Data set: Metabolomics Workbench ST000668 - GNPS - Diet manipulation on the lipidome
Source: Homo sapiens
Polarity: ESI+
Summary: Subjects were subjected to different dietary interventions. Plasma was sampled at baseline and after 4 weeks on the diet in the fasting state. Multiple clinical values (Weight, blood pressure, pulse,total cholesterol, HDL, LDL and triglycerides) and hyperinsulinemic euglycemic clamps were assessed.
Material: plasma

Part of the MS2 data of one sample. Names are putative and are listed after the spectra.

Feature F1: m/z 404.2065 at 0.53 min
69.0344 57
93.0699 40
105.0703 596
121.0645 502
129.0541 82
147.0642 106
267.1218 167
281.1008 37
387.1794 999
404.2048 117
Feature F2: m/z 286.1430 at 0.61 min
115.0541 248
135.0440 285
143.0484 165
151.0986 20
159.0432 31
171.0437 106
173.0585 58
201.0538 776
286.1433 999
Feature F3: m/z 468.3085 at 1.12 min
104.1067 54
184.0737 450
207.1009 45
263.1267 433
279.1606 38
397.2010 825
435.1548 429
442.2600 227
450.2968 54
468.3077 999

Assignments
F1 (404.2065): C22H30NO6+; most likely C22H26O6 as [M+NH4]+. No structure assigned.
Ranked candidates for C22H26O6 [M+NH4]+: Cc1ccc(C2OC3COC(c4ccc(C)cc4)OC3C(C(O)CO)O2)cc1: 0.47; Cc1cccc(C2OC3COC(c4cccc(C)c4)OC3C(C(O)CO)O2)c1: 0.06; Cc1ccccc1C1OC2COC(c3ccccc3C)OC2C(C(O)CO)O1: 0.05; Cc1ccc(C2OCC(C3OC(c4ccc(C)cc4)OC3C(O)CO)O2)cc1: 0.04; something else: 0.38
F2 (286.1430): Fragment formulas: 201.0538 C12H9O3+, 135.0440 C8H7O2+. [M+H]+ of Piperine (C17H19NO3); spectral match. O=C(C=CC=Cc1ccc2c(c1)OCO2)N1CCCCC1
F3 (468.3085): Fragments: 450.2968 C22H45NO6P+, 184.0737 C5H15NO4P+, 104.1067 C5H14NO+. Lipid: LPC 14:0 (C22H46NO7P, [M+H]+). Branching and the place of the chain on the backbone are not determined.
